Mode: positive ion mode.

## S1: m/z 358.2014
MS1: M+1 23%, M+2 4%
70.918: I = 0.042 | 107.050: I = 0.053 <C7H7O+> | 135.081: I = 0.157 <C9H11O+> | 161.096: I = 0.230 <C11H13O+> | 191.107: I = 1.000 <C12H15O2+> | 206.848: I = 0.051
Result: Composition C21H28NO4+; not identified further. Class: Benzene and substituted derivatives. Estimated probability 1.00. Elutes at 257 s.

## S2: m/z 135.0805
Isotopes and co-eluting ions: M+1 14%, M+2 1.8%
66.081: I = 0.051 | 93.037: I = 0.132 | 107.050: I = 0.812 <C7H7O+ loss of C2H4> | 135.080: I = 1.000 <C9H11O+ precursor>
Result: Composition C9H11O+; not identified further. Estimated probability 1.00. Elutes at 255 s.
Candidates for C9H10O [M+H]+, with the chance of each: Chavicol, C=CCc1ccc(O)cc1 0.04; 3-methyl-2-oxabicyclo[3.3.1]nona-1(8),5(9),6-triene, CC1Cc2cccc(c2)O1 0.04; 2-allylphenol, C=CCc1ccccc1O 0.04; other 0.88

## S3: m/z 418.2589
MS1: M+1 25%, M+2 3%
53.948: I = 0.081 | 88.095: I = 0.084 | 90.963: I = 0.093 | 117.055: I = 0.265 <C5H9O3+> | 118.962: I = 0.091 | 135.081: I = 0.477 <C9H11O+> | 191.107: I = 1.000 <C12H15O2+> | 209.117: I = 0.407 | 238.226: I = 0.093
Result: C24H36NO5+; most likely C24H32O5 as [M+NH4]+. No structure assigned. Class: Benzene and substituted derivatives. Estimated probability 0.97. Elutes at 244 s.
Candidates for C24H32O5 [M+NH4]+, with the chance of each: CCCOCC(O)COc1ccc(C(C)(C)c2ccc(OCC3CO3)cc2)cc1 0.27; CC(C)OCC(O)COc1ccc(C(C)(C)c2ccc(OCC3CO3)cc2)cc1 (in silico) 0.16; other 0.57

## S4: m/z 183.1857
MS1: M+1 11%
57.071: I = 0.069 <C4H9+> | 71.086: I = 0.150 <C5H11+> | 84.081: I = 0.026 <C5H10N+ loss of C6H13N> | 86.097: I = 0.131 <C5H12N+ loss of C6H11N> | 98.097: I = 0.026 <C6H12N+ loss of C5H11N> | 100.113: I = 0.179 <C6H14N+ loss of C5H9N> | 142.035: I = 0.030 | 160.045: I = 0.095 | 178.056: I = 0.038 | 178.196: I = 0.016 |
183.186: I = 1.000 <C11H23N2+ precursor>
Result: Composition C11H23N2+; not identified further. Estimated probability 0.99. Elutes at 252 s.

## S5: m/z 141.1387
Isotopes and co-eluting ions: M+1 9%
56.050: I = 0.131 <C3H6N+ loss of C5H11N> | 58.066: I = 0.428 <C3H8N+ loss of C5H9N> | 117.969: I = 0.074 | 141.139: I = 1.000 <C8H17N2+ precursor>
Result: Composition C8H17N2+; not identified further. Estimated probability 1.00. Elutes at 247 s.

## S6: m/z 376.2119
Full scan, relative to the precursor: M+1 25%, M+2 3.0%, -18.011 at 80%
61.908: I = 0.034 | 135.080: I = 0.693 <C9H11O+> | 161.096: I = 0.160 <C11H13O+> | 173.096: I = 0.085 <C12H13O+> | 191.107: I = 1.000 <C12H15O2+ from *C(C)(C)c1ccc(OCC2CO2)cc1> | 209.117: I = 0.658 <C12H17O3+ from *C(C)(C)c1ccc(OCC(O)CO)cc1>
Result: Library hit: Bisphenol A (2,3-dihydroxypropyl) glycidyl ether; C21H26O5; [M+NH4]+; CC(C)(c1ccc(OCC(O)CO)cc1)c1ccc(OCC2CO2)cc1. Elutes at 255 s.

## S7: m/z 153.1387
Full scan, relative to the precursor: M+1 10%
76.911: I = 0.013 | 83.061: I = 0.020 <C4H7N2+ loss of C5H10> | 99.125: I = 0.013 | 109.010: I = 0.013 | 110.009: I = 0.012 | 124.100: I = 0.043 | 153.139: I = 1.000 <C9H17N2+ precursor>
Result: Composition C9H17N2+; not identified further. Estimated probability 0.92. Elutes at 253 s.

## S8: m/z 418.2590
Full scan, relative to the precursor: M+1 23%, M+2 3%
66.084: I = 0.091 | 114.956: I = 0.095 | 117.055: I = 0.309 <C5H9O3+> | 135.080: I = 0.579 <C9H11O+> | 191.106: I = 1.000 <C12H15O2+> | 209.118: I = 0.542 <C12H17O3+> | 401.213: I = 0.124
Result: C24H36NO5+; most likely C24H32O5 as [M+NH4]+. No structure assigned. Class: Benzene and substituted derivatives. Estimated probability 0.98. Elutes at 254 s.
Candidates for C24H32O5 [M+NH4]+, with the chance of each: CCCOCC(O)COc1ccc(C(C)(C)c2ccc(OCC3CO3)cc2)cc1 0.27; CC(C)OCC(O)COc1ccc(C(C)(C)c2ccc(OCC3CO3)cc2)cc1 (in silico) 0.16; other 0.57

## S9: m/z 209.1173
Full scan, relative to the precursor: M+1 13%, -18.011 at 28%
107.050: I = 0.071 <C7H7O+> | 135.080: I = 1.000 <C9H11O+ loss of C3H6O2> | 149.023: I = 0.240 | 167.055: I = 0.079 | 209.117: I = 0.169 <C12H17O3+ precursor>
Result: Composition C12H17O3+; not identified further. May be an in-source fragment. Estimated probability 0.99. Elutes at 250 s.

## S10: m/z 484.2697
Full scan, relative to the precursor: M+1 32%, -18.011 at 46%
91.055: I = 0.167 <C7H7+> | 135.081: I = 0.652 <C9H11O+> | 209.117: I = 1.000 <C12H17O3+> | 358.123: I = 0.078
Result: C28H38NO6+; most likely C28H34O6 as [M+NH4]+. No structure assigned. Class: Benzene and substituted derivatives. Estimated probability 0.99. Elutes at 250 s.
Candidates for C28H34O6 [M+NH4]+, with the chance of each: CC(C)(c1ccc(OCC(O)CO)cc1)c1ccc(OCC(O)COCc2ccccc2)cc1 (in silico) 0.22; other 0.78

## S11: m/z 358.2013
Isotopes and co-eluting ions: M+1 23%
75.088: I = 0.051 | 115.869: I = 0.051 | 135.081: I = 0.129 <C9H11O+> | 161.096: I = 0.236 <C11H13O+> | 191.107: I = 1.000 <C12H15O2+> | 224.181: I = 0.054 | 281.155: I = 0.057 <C19H21O2+ loss of C2H7NO2> | 300.061: I = 0.069
Result: Composition C21H28NO4+; not identified further. Class: Benzene and substituted derivatives. Estimated probability 1.00. Elutes at 248 s.

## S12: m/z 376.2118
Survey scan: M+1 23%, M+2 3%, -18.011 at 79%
51.063: I = 0.032 | 73.107: I = 0.037 | 135.080: I = 0.706 <C9H11O+> | 161.096: I = 0.097 <C11H13O+> | 169.795: I = 0.044 | 173.096: I = 0.050 <C12H13O+> | 191.107: I = 1.000 <C12H15O2+ from *C(C)(C)c1ccc(OCC2CO2)cc1> | 209.117: I = 0.660 <C12H17O3+ from *C(C)(C)c1ccc(OCC(O)CO)cc1> | 232.794: I = 0.039 | 328.189: I = 0.036 |
351.379: I = 0.037
Result: Putatively Bisphenol A (2,3-dihydroxypropyl) glycidyl ether (C21H26O5, [M+NH4]+): CC(C)(c1ccc(OCC(O)CO)cc1)c1ccc(OCC2CO2)cc1. Elutes at 246 s.

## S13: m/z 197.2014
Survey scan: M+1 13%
54.916: I = 0.014 | 55.055: I = 0.026 <C4H7+> | 71.086: I = 0.160 <C5H11+> | 83.086: I = 0.031 <C6H11+> | 91.883: I = 0.015 | 93.893: I = 0.016 | 98.097: I = 0.116 <C6H12N+ loss of C6H13N> | 100.113: I = 0.207 <C6H14N+ loss of C6H11N> | 127.123: I = 0.064 <C7H15N2+ loss of C5H10> | 133.953: I = 0.021 |
197.201: I = 1.000 <C12H25N2+ precursor>
Result: Composition C12H25N2+; not identified further. Estimated probability 0.99. Elutes at 247 s.

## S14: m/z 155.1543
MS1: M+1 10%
57.071: I = 0.094 <C4H9+ loss of C5H10N2> | 58.066: I = 0.202 <C3H8N+ loss of C6H11N> | 71.086: I = 0.302 <C5H11+ loss of C4H8N2> | 72.082: I = 0.049 <C4H10N+ loss of C5H9N> | 86.097: I = 0.041 <C5H12N+ loss of C4H7N> | 98.097: I = 0.043 <C6H12N+ loss of C3H7N> | 113.990: I = 0.028 | 137.954: I = 0.028 | 138.128: I = 0.060 <C9H16N+ loss of NH3> | 155.154: I = 1.000 <C9H19N2+ precursor>
Result: C9H19N2+; most likely C9H18N2 as [M+H]+. No structure assigned. Estimated probability 0.74. Elutes at 249 s.

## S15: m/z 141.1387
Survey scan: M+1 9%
53.048: I = 0.049 | 56.050: I = 0.097 <C3H6N+ loss of C5H11N> | 58.066: I = 0.484 <C3H8N+ loss of C5H9N> | 58.981: I = 0.051 | 78.948: I = 0.057 | 84.081: I = 0.129 <C5H10N+ loss of C3H7N> | 120.120: I = 0.059 | 132.831: I = 0.072 | 141.139: I = 1.000 <C8H17N2+ precursor>
Result: Composition C8H17N2+; not identified further. Estimated probability 1.00. Elutes at 256 s.

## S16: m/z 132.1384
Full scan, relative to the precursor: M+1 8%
58.066: I = 0.073 <C3H8N+ loss of C4H10O> | 72.082: I = 0.206 <C4H10N+ loss of C3H8O> | 73.089: I = 0.023 | 86.097: I = 0.923 <C5H12N+ loss of C2H6O> | 90.092: I = 0.370 <C4H12NO+ loss of C3H6> | 100.112: I = 0.049 <C6H14N+ loss of CH4O> | 114.128: I = 0.052 <C7H16N+ loss of H2O> | 115.135: I = 0.076 | 132.138: I = 1.000 <C7H18NO+ precursor>
Result: Composition C7H18NO+; not identified further. Class: Organonitrogen compounds. Estimated probability 1.00. Elutes at 249 s.

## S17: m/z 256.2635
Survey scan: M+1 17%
57.071: I = 0.058 <C4H9+> | 71.086: I = 0.024 <C5H11+> | 74.061: I = 0.031 <C3H8NO+> | 88.076: I = 0.098 <C4H10NO+> | 102.092: I = 0.059 <C5H12NO+> | 253.174: I = 0.027 | 254.286: I = 0.031 | 256.263: I = 1.000 <C16H34NO+ precursor>
Result: Composition C16H34NO+; not identified further. Class: Fatty Acyls. Estimated probability 1.00. Elutes at 248 s.

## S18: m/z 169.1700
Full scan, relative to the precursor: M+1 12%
51.917: I = 0.030 | 66.940: I = 0.041 | 71.086: I = 0.112 <C5H11+ loss of C5H10N2> | 72.082: I = 0.108 <C4H10N+ loss of C6H11N> | 84.081: I = 0.074 <C5H10N+ loss of C5H11N> | 86.097: I = 0.295 <C5H12N+ loss of C5H9N> | 100.113: I = 0.097 <C6H14N+ loss of C4H7N> | 169.170: I = 1.000 <C10H21N2+ precursor>
Result: Composition C10H21N2+; not identified further. Estimated probability 0.99. Elutes at 251 s.

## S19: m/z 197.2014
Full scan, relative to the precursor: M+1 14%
55.958: I = 0.011 | 71.086: I = 0.207 <C5H11+> | 83.086: I = 0.038 <C6H11+> | 98.097: I = 0.111 <C6H12N+ loss of C6H13N> | 100.113: I = 0.219 <C6H14N+ loss of C6H11N> | 127.123: I = 0.078 <C7H15N2+ loss of C5H10> | 140.814: I = 0.014 | 197.201: I = 1.000 <C12H25N2+ precursor>
Result: Composition C12H25N2+; not identified further. Estimated probability 0.99. Elutes at 256 s.

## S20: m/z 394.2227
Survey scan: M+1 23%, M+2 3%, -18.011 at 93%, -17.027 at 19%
135.081: I = 0.346 <C9H11O+> | 209.117: I = 1.000 <C12H17O3+ from *C(C)(C)c1ccc(OCC(O)CO)cc1>
Result: Bisphenol A bis(2,3-dihydroxypropyl) ether, CC(C)(c1ccc(OCC(O)CO)cc1)c1ccc(OCC(O)CO)cc1; C21H28O6, [M+NH4]+. No standard was run. Class: Benzene and substituted derivatives. Estimated probability 0.90. Elutes at 257 s.
Candidates for C21H28O6 [M+NH4]+, with the chance of each: Bisphenol A bis(2,3-dihydroxypropyl) ether, CC(C)(c1ccc(OCC(O)CO)cc1)c1ccc(OCC(O)CO)cc1 0.90; other 0.10

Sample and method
Sample origin: Homo sapiens
Instrument: Thermo Scientific Q Exactive Orbitrap
Sample metadata: time: 1 month after transplantation; treatment: intracerebroventricular transplantation of allogeneic neural stem cells; method: lipidomics positive mode; material: cerebrospinal fluid; clinical group: secondary progressive multiple sclerosis; time group: FU1
Dataset: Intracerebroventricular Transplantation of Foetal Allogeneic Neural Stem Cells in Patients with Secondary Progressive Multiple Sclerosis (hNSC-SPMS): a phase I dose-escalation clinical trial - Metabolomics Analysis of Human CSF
